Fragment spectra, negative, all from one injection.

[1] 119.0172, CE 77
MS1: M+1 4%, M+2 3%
119.0172 / 100.0 "C4H7O2S- (precursor)"; 76.9702 / 62.5 "CHO2S- (C3H6 lost)"; 60.9754 / 16.9 "CHOS- (C3H6O lost)"; 59.9675 / 12.1; 101.0068 / 10.3 "C4H5OS- (H2O lost)"; 60.9710 / 6.6
ID: Ion formula probably C4H7O2S-. Likely class: Sulfonyls. (p = 0.51). Observed at 2.7 min.

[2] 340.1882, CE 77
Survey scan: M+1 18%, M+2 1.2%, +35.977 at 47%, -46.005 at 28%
116.0719 / 100.0 "C5H10NO2-"; 340.1870 / 39.7 "C16H26N3O5- (precursor)"; 223.1098 / 37.6 "C11H15N2O3-"; 296.1992 / 34.1 "C15H26N3O3- (CO2 lost)"; 130.0880 / 23.4 "C6H12NO2-"; 180.1034 / 11.8 "C10H14NO2-"; 127.0514 / 10.5 "C5H7N2O2-"; 179.1194 / 7.9 "C10H15N2O-"; 183.1148 / 7.5 "C9H15N2O2-"; 82.0300 / 7.0 "C4H4NO-"; 52.0335 / 6.9; 209.0937 / 6.5 "C10H13N2O3-"; 100.1255 / 6.5; 197.1306 / 6.3 "C10H17N2O2-"; 278.9053 / 6.3; 239.1303 / 6.1; 195.1495 / 6.1; 79.9577 / 5.8; 75.0159 / 5.5; 83.0187 / 5.2
ID: Ion formula C16H26N3O5-; adduct and structure open. (p = 0.99). Observed at 2.8 min.

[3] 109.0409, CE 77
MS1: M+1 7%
109.0411 / 100.0 "C5H5N2O- (precursor)"; 67.0301 / 71.7 "C3H3N2- (C2H2O lost)"; 75.0962 / 16.3; 82.0302 / 14.7 "C4H4NO- (HCN lost)"; 67.0263 / 14.2
ID: C5H5N2O-; most likely C5H6N2O as [M-H]-. No structure assigned. (p = 0.91). Observed at 2.7 min.
Candidates for C5H6N2O [M-H]-, with the chance of each: 1-Acetylimidazole, CC(=O)n1ccnc1 (0.36) | 3-oxobutanimidoyl cyanide, CC(=O)CC(=N)C#N (0.08) | N-(1-cyanoethenyl)acetamide, C=C(C#N)NC(C)=O (0.08) | not listed (0.48)

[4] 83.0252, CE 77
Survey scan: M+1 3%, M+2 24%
83.0253 / 100.0 "C3H3N2O- (precursor)"; 41.0146 / 36.3; 41.9986 / 8.3 "CNO- (C2H3N lost)"; 40.0068 / 7.3; 68.0018 / 4.9 "C2N2O-•"
ID: C3H3N2O-; most likely C3H4N2O as [M-H]-. No structure assigned. (p = 0.98). Observed at 2.7 min.
Candidates for C3H4N2O [M-H]-, with the chance of each: N-cyanoacetamide, CC(=O)NC#N (0.43) | not listed (0.57)

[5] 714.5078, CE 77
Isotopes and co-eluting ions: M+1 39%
253.2175 / 100.0 "C16H29O2-"; 281.2489 / 46.0 "C18H33O2-"; 78.9591 / 20.5 "O3P-"; 140.0120 / 4.9 "C2H7NO4P-"
ID: Lipid: PE 16:1_18:1 (C39H74NO8P, [M-H]-). Observed at 2.8 min.

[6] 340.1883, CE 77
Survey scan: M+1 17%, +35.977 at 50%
116.0719 / 100.0 "C5H10NO2-"; 130.0875 / 46.8 "C6H12NO2-"; 340.1874 / 40.0 "C16H26N3O5- (precursor)"; 223.1093 / 39.1 "C11H15N2O3-"; 296.1990 / 26.5 "C15H26N3O3- (CO2 lost)"; 180.1036 / 17.2 "C10H14NO2-"; 185.1660 / 11.8 "C10H21N2O-"; 127.0520 / 11.6 "C5H7N2O2-"; 82.0304 / 11.6 "C4H4NO-"; 209.0932 / 10.9 "C10H13N2O3-"; 195.1512 / 9.2 "C11H19N2O-"; 183.1130 / 9.0; 197.1299 / 8.2 "C10H17N2O2-"; 239.1278 / 7.8; 109.0407 / 5.7 "C5H5N2O-"; 155.0836 / 5.6 "C7H11N2O2-"; 179.1186 / 5.4 "C10H15N2O-"; 272.1922 / 5.3
ID: Ion formula C16H26N3O5-; adduct and structure open. (p = 0.99). Observed at 2.7 min.

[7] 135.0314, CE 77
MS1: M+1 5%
135.0315 / 100.0 "C5H3N4O- (precursor)"; 92.0256 / 46.3 "C4H2N3- (HNCO lost)"; 65.0146 / 9.9 "C3HN2- (C2H2N2O lost)"; 66.0099 / 5.3
ID: Ion formula C5H3N4O-; adduct and structure open. Likely class: Imidazopyrimidines. (p = 1.00). Observed at 2.7 min.

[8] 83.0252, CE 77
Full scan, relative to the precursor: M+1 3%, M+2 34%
83.0252 / 100.0 "C3H3N2O- (precursor)"; 41.0146 / 34.9; 40.0068 / 15.1; 68.0017 / 8.1 "C2N2O-•"; 50.9276 / 5.4
ID: C3H3N2O-; most likely C3H4N2O as [M-H]-. No structure assigned. (p = 0.98). Observed at 2.8 min.
Candidates for C3H4N2O [M-H]-, with the chance of each: N-cyanoacetamide, CC(=O)NC#N (0.43) | not listed (0.57)

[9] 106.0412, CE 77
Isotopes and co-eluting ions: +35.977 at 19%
106.0412 / 100.0 "C5H4N3- (precursor)"; 41.0146 / 84.6; 65.0146 / 11.1 "C3HN2- (C2H3N lost)"; 64.0194 / 5.2 "C4H2N- (CH2N2 lost)"; 64.0066 / 4.8; 77.0955 / 2.6
ID: C5H4N3-; most likely C5H5N3 as [M-H]-. No structure assigned. (p = 0.90). Observed at 2.8 min.
Candidates for C5H5N3 [M-H]-, with the chance of each: 5-ethynyl-1H-imidazol-2-amine, C#Cc1cnc(N)[nH]1 (0.11) | CC(CC#N)=NC#N (in silico) (0.04) | not listed (0.85)

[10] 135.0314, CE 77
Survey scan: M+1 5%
135.0315 / 100.0 "C5H3N4O- (precursor)"; 92.0256 / 47.6 "C4H2N3- (HNCO lost)"; 65.0146 / 10.3 "C3HN2- (C2H2N2O lost)"; 66.0099 / 5.2
ID: Ion formula C5H3N4O-; adduct and structure open. (p = 1.00). Observed at 2.8 min.

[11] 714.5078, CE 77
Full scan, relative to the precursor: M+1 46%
253.2176 / 100.0 "C16H29O2-"; 281.2488 / 47.6 "C18H33O2-"; 78.9592 / 15.2 "O3P-"; 140.0124 / 4.3 "C2H7NO4P-"; 196.0384 / 3.4
ID: phosphatidylethanolamine; PE 16:1_18:1; C39H74NO8P; [M-H]-. Observed at 2.7 min.

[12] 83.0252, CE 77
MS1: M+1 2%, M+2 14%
83.0253 / 100.0 "C3H3N2O- (precursor)"; 41.0147 / 29.4; 68.0017 / 7.4 "C2N2O-•"; 40.0067 / 7.4; 41.9988 / 5.5 "CNO- (C2H3N lost)"
ID: C3H3N2O-; most likely C3H4N2O as [M-H]-. No structure assigned. (p = 0.98). Observed at 2.8 min.
Candidates for C3H4N2O [M-H]-, with the chance of each: N-cyanoacetamide, CC(=O)NC#N (0.43) | not listed (0.57)

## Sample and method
Source: Escherichia coli
Acquired on: Thermo Orbitrap Exploris 240
Preparation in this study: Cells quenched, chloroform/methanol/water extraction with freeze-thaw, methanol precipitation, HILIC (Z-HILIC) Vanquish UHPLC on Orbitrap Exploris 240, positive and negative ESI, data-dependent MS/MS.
Time: 2 h
Material: bacterial cell pellet
Strain: clinical isolate
Dose: 4x MIC
Data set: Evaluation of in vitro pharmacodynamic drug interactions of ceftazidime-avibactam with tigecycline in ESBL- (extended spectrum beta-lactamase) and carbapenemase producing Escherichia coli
